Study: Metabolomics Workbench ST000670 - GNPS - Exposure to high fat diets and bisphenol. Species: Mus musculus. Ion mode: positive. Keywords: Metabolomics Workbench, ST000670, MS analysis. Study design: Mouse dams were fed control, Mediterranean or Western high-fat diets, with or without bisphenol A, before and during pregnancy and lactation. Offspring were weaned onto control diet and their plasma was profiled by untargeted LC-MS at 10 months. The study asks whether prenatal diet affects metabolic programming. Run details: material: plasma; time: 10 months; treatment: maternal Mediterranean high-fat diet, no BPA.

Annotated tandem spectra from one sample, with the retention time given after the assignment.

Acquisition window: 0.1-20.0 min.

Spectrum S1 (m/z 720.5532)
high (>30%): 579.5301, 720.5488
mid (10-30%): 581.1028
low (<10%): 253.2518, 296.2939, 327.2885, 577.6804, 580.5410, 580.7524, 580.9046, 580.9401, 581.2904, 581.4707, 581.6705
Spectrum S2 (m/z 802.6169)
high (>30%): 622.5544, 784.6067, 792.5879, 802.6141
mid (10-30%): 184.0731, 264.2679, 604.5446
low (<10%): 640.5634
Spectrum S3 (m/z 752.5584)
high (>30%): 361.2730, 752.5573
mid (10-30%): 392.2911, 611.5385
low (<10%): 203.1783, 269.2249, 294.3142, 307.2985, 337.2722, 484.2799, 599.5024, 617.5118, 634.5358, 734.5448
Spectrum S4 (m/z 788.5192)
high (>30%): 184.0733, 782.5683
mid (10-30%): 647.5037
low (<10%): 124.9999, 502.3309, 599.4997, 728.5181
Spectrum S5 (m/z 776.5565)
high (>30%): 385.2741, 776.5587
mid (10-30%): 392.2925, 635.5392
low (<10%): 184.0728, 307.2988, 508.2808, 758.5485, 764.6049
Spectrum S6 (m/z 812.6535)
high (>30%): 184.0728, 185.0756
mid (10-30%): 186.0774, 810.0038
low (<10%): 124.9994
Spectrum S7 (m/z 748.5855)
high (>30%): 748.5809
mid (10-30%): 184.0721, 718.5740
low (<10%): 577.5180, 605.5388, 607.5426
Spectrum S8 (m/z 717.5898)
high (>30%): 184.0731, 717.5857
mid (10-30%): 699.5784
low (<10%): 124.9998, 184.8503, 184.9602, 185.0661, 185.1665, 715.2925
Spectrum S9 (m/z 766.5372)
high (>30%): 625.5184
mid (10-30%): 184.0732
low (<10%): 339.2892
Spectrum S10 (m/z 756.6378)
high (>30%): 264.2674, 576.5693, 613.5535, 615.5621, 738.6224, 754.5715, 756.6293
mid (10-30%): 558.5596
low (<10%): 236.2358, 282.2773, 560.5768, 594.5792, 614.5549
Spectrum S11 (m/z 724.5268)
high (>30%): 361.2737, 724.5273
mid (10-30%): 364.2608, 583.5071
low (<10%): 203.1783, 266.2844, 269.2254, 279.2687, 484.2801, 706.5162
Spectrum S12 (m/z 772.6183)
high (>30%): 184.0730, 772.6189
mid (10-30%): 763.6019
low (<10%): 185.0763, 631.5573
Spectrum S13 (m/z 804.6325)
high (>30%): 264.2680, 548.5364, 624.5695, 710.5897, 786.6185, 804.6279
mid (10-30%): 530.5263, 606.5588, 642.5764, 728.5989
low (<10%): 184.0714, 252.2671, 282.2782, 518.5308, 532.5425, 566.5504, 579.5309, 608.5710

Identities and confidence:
S1 (720.5532): phosphatidylethanolamine; PE 34:0; C39H78NO8P; [M+H]+. It comes off at 7.3 min.
Peak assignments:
253.2518 C17H33O+
327.2885 C20H39O3+
579.5301 C37H71O4+ (C2H8NO4P lost)
720.5488 C39H79NO8P+ precursor
S2 (802.6169): C48H84NO8+; most likely C48H83NO8 as [M+H]+. No structure assigned. It comes off at 6.6 min.
Peak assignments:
184.0731 C9H12O4+•
264.2679 C18H34N+
604.5446 C42H70NO+ (C6H14O7 lost)
622.5544 C42H72NO2+ (C6H12O6 lost)
640.5634 C42H74NO3+ (C6H10O5 lost)
784.6067 C48H82NO7+ (H2O lost)
802.6141 C48H84NO8+ precursor
S3 (752.5584): Ion formula C43H79NO7P+; adduct and structure open. It comes off at 7.4 min.
Peak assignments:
307.2985 C21H39O+
337.2722 C21H37O3+
361.2730 C23H37O3+
392.2911 C20H43NO4P+
484.2799 C25H43NO6P+
599.5024 C39H67O4+ (C4H12NO3P lost)
611.5385 C41H71O3+ (C2H8NO4P lost)
734.5448 C43H77NO6P+ (H2O lost)
752.5573 C43H79NO7P+ precursor
S4 (788.5192): Ion formula C45H75NO8P+; adduct and structure open. It comes off at 6.1 min.
Peak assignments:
184.0733 C5H15NO4P+
502.3309 C26H49NO6P+
599.4997 C39H67O4+ (C6H8NO4P lost)
647.5037 C43H67O4+ (C2H8NO4P lost)
S5 (776.5565): Ion formula C45H79NO7P+; adduct and structure open. Class: Glycerophospholipids. It comes off at 7.2 min.
Peak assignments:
184.0728 C5H15NO4P+
385.2741 C25H37O3+
508.2808 C27H43NO6P+
635.5392 C43H71O3+ (C2H8NO4P lost)
776.5587 C45H79NO7P+ precursor
S6 (812.6535): Formula only (level 4): ion C47H91NO7P+; adduct uncertain. It comes off at 6.9 min.
Peak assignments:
124.9994 C2H6O4P+
184.0728 C5H15NO4P+
S7 (748.5855): [M+H]+ of PC 33:0, C41H82NO8P (rule-based lipid annotation). Sum composition; the individual chains are not resolved. It comes off at 7.0 min.
Peak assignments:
184.0721 C5H15NO4P+
577.5180 C37H69O4+ (C4H14NO4P lost)
607.5426 C35H76O5P+ (C6H7NO3 lost)
718.5740 C40H81NO7P+ (CH2O lost)
748.5809 C41H83NO8P+ precursor
S8 (717.5898): Level 3: SM 35:1;O2 | C40H81N2O6P | [M+H]+. It comes off at 6.2 min.
Peak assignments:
124.9998 C2H6O4P+
184.0731 C5H15NO4P+
699.5784 C40H80N2O5P+ (H2O lost)
717.5857 C40H82N2O6P+ precursor
S9 (766.5372): Ion formula C43H77NO8P+; adduct and structure open. Class: Glycerophospholipids. It comes off at 6.5 min.
Peak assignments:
184.0732 C5H15NO4P+
339.2892 C21H39O3+
625.5184 C41H69O4+ (C2H8NO4P lost)
S10 (756.6378): [M+H]+ of HexCer 18:1;O2/20:0, C44H85NO8 (rule-based lipid annotation). Double-bond positions are not determined. It comes off at 7.5 min.
Peak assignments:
264.2674 C18H34N+
558.5596 C38H72NO+ (C6H14O7 lost)
576.5693 C38H74NO2+ (C6H12O6 lost)
594.5792 C38H76NO3+ (C6H10O5 lost)
613.5535 C41H73O3+ (C3H13NO5 lost)
738.6224 C44H84NO7+ (H2O lost)
756.6293 C44H86NO8+ precursor
S11 (724.5268): Ion formula C41H75NO7P+; adduct and structure open. It comes off at 6.7 min.
Peak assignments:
203.1783 C15H23+
279.2687 C19H35O+
361.2737 C23H37O3+
484.2801 C25H43NO6P+
583.5071 C39H67O3+ (C2H8NO4P lost)
724.5273 C41H75NO7P+ precursor
S12 (772.6183): Lipid: PC O-36:2 (C44H86NO7P, [M+H]+). Sum composition; the individual chains are not resolved. It comes off at 7.3 min.
Peak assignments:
184.0730 C5H15NO4P+
772.6189 C44H87NO7P+ precursor
S13 (804.6325): C48H86NO8+; most likely C48H85NO8 as [M+H]+. No structure assigned. It comes off at 6.9 min.
Peak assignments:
252.2671 C17H34N+
264.2680 C18H34N+
282.2782 C18H36NO+
530.5263 C36H68NO+
532.5425 C36H70NO+
548.5364 C36H70NO2+
566.5504 C36H72NO3+
606.5588 C42H72NO+ (C6H14O7 lost)
624.5695 C42H74NO2+ (C6H12O6 lost)
710.5897 C42H80NO7+ (C6H6O lost)
728.5989 C42H82NO8+ (C6H4 lost)
786.6185 C48H84NO7+ (H2O lost)
804.6279 C48H86NO8+ precursor
